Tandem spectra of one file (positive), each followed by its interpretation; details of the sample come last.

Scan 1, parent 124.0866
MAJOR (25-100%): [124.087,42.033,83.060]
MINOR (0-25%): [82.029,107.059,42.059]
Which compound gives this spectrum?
The ion is C6H10N3+. RT = 1006 s.
Assigned peaks: 124.087 C6H10N3+ precursor; 83.060 C4H7N2+ (C2H3N lost); 42.033 C2H4N+ (C4H6N2 lost)

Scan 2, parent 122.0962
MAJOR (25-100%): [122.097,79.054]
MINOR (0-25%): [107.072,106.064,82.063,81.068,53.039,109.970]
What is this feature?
Likely formula C8H11N ([M+H]+, ion C8H12N+). Likely class: Pyridines and derivatives. RT = 1007 s.
Assigned peaks: 122.097 C8H12N+ precursor; 107.072 C7H9N+•; 106.064 C7H8N+ (CH4 lost); 79.054 C6H7+ (C2H5N lost); 53.039 C4H5+ (C4H7N lost)
Ranked candidates for C8H11N [M+H]+: 2,4,6-Trimethylpyridine, Cc1cc(C)nc(C)c1 48%; 2,3,6-trimethylpyridine, Cc1ccc(C)c(C)n1 6%; not listed 46%

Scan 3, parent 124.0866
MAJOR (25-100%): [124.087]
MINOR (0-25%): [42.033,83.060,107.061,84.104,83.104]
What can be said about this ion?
The ion is C6H10N3+. RT = 1004 s.
Assigned peaks: 124.087 C6H10N3+ precursor; 83.060 C4H7N2+ (C2H3N lost); 42.033 C2H4N+ (C4H6N2 lost)

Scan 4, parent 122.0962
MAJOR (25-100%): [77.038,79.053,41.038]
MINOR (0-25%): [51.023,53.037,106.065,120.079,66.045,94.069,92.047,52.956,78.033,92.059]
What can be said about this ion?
Likely formula C8H11N ([M+H]+, ion C8H12N+). Likely class: Pyridines and derivatives. RT = 1000 s.
Assigned peaks: 106.065 C7H8N+ (CH4 lost); 78.033 C5H4N+ (C3H8 lost); 77.038 C6H5+ (C2H7N lost); 51.023 C4H3+ (C4H9N lost); 41.038 C3H5+ (C5H7N lost)
Ranked candidates for C8H11N [M+H]+: 2,4,6-Trimethylpyridine, Cc1cc(C)nc(C)c1 28%; 2,3,6-trimethylpyridine, Cc1ccc(C)c(C)n1 6%; 2,3,5-Trimethylpyridine, Cc1cnc(C)c(C)c1 4%; not listed 62%

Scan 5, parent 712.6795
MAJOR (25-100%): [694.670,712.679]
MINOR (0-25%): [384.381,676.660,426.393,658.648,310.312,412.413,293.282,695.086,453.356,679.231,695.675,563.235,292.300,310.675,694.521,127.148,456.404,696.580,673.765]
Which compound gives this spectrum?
Likely formula C44H89NO5 ([M+H]+, ion C44H90NO5+). Likely class: Sphingolipids. RT = 1003 s.
Assigned peaks: 712.679 C44H90NO5+ precursor; 694.670 C44H88NO4+ (H2O lost); 676.660 C44H86NO3+ (2 H2O lost); 658.648 C44H84NO2+ (3 H2O lost); 426.393 C26H52NO3+; 412.413 C26H54NO2+; 384.381 C24H50NO2+; 293.282 C20H37O+; 292.300 C20H38N+

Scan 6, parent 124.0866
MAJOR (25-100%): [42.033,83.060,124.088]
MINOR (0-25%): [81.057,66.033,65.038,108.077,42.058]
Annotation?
The ion is C6H10N3+. RT = 995 s.
Assigned peaks: 83.060 C4H7N2+ (C2H3N lost); 66.033 C4H4N+ (C2H6N2 lost); 42.033 C2H4N+ (C4H6N2 lost)

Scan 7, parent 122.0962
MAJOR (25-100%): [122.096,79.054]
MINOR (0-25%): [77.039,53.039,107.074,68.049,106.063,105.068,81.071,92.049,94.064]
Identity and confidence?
The ion is C8H12N+. Likely class: Pyridines and derivatives. RT = 997 s.
Assigned peaks: 122.096 C8H12N+ precursor; 79.054 C6H7+ (C2H5N lost); 77.039 C6H5+ (C2H7N lost); 68.049 C4H6N+ (C4H6 lost); 53.039 C4H5+ (C4H7N lost)

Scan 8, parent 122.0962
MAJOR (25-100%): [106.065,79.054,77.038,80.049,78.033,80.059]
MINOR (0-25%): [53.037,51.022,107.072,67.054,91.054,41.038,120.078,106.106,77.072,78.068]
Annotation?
Likely formula C8H11N ([M+H]+, ion C8H12N+). Likely class: Pyridines and derivatives. RT = 997 s.
Assigned peaks: 107.072 C7H9N+•; 106.065 C7H8N+ (CH4 lost); 91.054 C7H7+ (CH5N lost); 80.049 C5H6N+ (C3H6 lost); 79.054 C6H7+ (C2H5N lost); 77.038 C6H5+ (C2H7N lost); 67.054 C5H7+ (C3H5N lost); 41.038 C3H5+ (C5H7N lost)
Ranked candidates for C8H11N [M+H]+: 2,4,6-Trimethylpyridine, Cc1cc(C)nc(C)c1 28%; 2,3,6-trimethylpyridine, Cc1ccc(C)c(C)n1 6%; 2,3,5-Trimethylpyridine, Cc1cnc(C)c(C)c1 4%; not listed 62%

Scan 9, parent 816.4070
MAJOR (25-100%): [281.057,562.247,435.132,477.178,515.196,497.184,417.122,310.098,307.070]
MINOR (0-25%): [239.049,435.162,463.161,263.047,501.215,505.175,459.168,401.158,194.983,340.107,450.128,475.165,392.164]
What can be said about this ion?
No confident match or formula. RT = 1002 s

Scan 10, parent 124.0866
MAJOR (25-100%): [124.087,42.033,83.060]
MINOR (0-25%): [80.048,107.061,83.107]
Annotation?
The ion is C6H10N3+. RT = 1002 s.
Assigned peaks: 124.087 C6H10N3+ precursor; 83.060 C4H7N2+ (C2H3N lost); 80.048 C5H6N+ (CH4N2 lost); 42.033 C2H4N+ (C4H6N2 lost)

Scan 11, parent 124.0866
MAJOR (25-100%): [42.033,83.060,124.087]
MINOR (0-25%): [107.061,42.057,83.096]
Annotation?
The ion is C6H10N3+. RT = 1005 s.
Assigned peaks: 124.087 C6H10N3+ precursor; 83.060 C4H7N2+ (C2H3N lost); 42.033 C2H4N+ (C4H6N2 lost)

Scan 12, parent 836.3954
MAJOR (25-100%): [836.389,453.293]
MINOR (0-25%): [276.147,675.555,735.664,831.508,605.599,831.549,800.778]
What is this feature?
Unassigned. RT = 998 s

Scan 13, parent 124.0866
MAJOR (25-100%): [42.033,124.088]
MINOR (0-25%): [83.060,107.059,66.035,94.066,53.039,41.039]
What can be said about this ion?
The ion is C6H10N3+. RT = 996 s.
Assigned peaks: 124.088 C6H10N3+ precursor; 107.059 C6H7N2+ (NH3 lost); 83.060 C4H7N2+ (C2H3N lost); 42.033 C2H4N+ (C4H6N2 lost)

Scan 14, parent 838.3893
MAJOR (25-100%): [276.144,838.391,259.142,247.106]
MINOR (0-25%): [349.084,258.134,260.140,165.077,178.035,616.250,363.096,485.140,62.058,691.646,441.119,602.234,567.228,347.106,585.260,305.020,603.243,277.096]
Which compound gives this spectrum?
Not annotated. RT = 997 s

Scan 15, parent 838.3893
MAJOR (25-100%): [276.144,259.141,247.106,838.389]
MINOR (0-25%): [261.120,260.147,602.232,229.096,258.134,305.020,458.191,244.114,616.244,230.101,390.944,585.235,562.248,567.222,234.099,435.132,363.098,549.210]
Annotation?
No annotation. RT = 1001 s

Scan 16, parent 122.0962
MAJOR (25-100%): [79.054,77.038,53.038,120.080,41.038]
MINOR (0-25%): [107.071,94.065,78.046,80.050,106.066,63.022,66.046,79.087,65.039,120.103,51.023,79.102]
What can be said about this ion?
Likely formula C8H11N ([M+H]+, ion C8H12N+). Likely class: Pyridines and derivatives. RT = 993 s.
Assigned peaks: 106.066 C7H8N+ (CH4 lost); 94.065 C6H8N+ (C2H4 lost); 80.050 C5H6N+ (C3H6 lost); 79.054 C6H7+ (C2H5N lost); 78.046 C6H6+•; 77.038 C6H5+ (C2H7N lost); 63.022 C5H3+ (C3H9N lost); 53.038 C4H5+ (C4H7N lost); 41.038 C3H5+ (C5H7N lost)
Ranked candidates for C8H11N [M+H]+: 2,4,6-Trimethylpyridine, Cc1cc(C)nc(C)c1 16%; 2,3,5-Trimethylpyridine, Cc1cnc(C)c(C)c1 9%; 2,3,6-trimethylpyridine, Cc1ccc(C)c(C)n1 9%; 2,4,5-trimethylpyridine, Cc1cc(C)c(C)cn1 3%; not listed 63%

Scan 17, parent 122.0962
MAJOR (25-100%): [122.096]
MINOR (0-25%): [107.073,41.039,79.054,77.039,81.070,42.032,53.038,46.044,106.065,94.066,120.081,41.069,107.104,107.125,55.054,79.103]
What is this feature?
Likely formula C8H11N ([M+H]+, ion C8H12N+). RT = 1005 s.
Assigned peaks: 122.096 C8H12N+ precursor; 107.073 C7H9N+•; 106.065 C7H8N+ (CH4 lost); 81.070 C6H9+ (C2H3N lost); 79.054 C6H7+ (C2H5N lost); 77.039 C6H5+ (C2H7N lost); 53.038 C4H5+ (C4H7N lost); 41.039 C3H5+ (C5H7N lost)
Ranked candidates for C8H11N [M+H]+: 2,4,6-Trimethylpyridine, Cc1cc(C)nc(C)c1 27%; 2,3,6-trimethylpyridine, Cc1ccc(C)c(C)n1 6%; 2,3,5-Trimethylpyridine, Cc1cnc(C)c(C)c1 4%; not listed 63%

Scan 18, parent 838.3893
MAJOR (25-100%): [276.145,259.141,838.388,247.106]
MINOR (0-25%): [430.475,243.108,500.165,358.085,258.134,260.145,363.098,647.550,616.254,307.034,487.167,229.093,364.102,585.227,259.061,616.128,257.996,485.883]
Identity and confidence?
No annotation. RT = 994 s

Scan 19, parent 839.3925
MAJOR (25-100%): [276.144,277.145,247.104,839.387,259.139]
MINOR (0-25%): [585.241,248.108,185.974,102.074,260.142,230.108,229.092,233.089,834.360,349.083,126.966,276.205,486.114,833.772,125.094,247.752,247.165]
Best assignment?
No annotation. RT = 998 s

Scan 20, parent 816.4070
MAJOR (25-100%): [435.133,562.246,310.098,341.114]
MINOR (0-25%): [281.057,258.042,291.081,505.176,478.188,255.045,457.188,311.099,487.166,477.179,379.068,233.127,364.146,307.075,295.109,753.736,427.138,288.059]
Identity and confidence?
No annotation. RT = 1004 s

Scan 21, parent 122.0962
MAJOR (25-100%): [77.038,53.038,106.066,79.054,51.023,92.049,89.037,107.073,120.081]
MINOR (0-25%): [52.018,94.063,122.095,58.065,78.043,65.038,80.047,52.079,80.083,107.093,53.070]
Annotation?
The ion is C8H12N+. RT = 996 s.
Assigned peaks: 122.095 C8H12N+ precursor; 107.073 C7H9N+•; 106.066 C7H8N+ (CH4 lost); 92.049 C6H6N+ (C2H6 lost); 79.054 C6H7+ (C2H5N lost); 77.038 C6H5+ (C2H7N lost); 65.038 C5H5+ (C3H7N lost); 58.065 C3H8N+ (C5H4 lost); 53.038 C4H5+ (C4H7N lost); 52.018 C3H2N+ (C5H10 lost); 51.023 C4H3+ (C4H9N lost)

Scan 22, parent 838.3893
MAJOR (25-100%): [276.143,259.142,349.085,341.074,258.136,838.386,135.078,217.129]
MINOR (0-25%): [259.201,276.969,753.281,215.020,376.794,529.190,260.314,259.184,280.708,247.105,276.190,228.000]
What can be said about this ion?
Not annotated. RT = 1007 s

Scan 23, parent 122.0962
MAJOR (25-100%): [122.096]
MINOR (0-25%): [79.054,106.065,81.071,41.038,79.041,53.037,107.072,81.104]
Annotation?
The ion is C8H12N+. Likely class: Pyridines and derivatives. RT = 1001 s.
Assigned peaks: 122.096 C8H12N+ precursor; 107.072 C7H9N+•; 106.065 C7H8N+ (CH4 lost); 81.071 C6H9+ (C2H3N lost); 79.054 C6H7+ (C2H5N lost); 79.041 C5H5N+•; 41.038 C3H5+ (C5H7N lost)

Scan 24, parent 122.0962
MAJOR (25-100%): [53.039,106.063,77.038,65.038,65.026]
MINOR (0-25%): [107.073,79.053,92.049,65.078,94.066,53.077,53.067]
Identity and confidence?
The ion is C8H12N+. Likely class: Pyridines and derivatives. RT = 1005 s.
Assigned peaks: 107.073 C7H9N+•; 94.066 C6H8N+ (C2H4 lost); 92.049 C6H6N+ (C2H6 lost); 79.053 C6H7+ (C2H5N lost); 77.038 C6H5+ (C2H7N lost); 65.038 C5H5+ (C3H7N lost); 65.026 C4H3N+•; 53.039 C4H5+ (C4H7N lost)

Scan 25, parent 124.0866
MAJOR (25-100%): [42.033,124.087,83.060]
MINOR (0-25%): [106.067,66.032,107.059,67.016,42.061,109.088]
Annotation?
The ion is C6H10N3+. RT = 999 s.
Assigned peaks: 124.087 C6H10N3+ precursor; 83.060 C4H7N2+ (C2H3N lost); 42.033 C2H4N+ (C4H6N2 lost)

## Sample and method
Source: Aspergillus section Flavi
MS platform: Agilent Quadrupole Time-of-Flight LC/MS
Time: 7 days
Material: agar culture plugs
Medium: Czapek yeast agar (CYA)
Extract: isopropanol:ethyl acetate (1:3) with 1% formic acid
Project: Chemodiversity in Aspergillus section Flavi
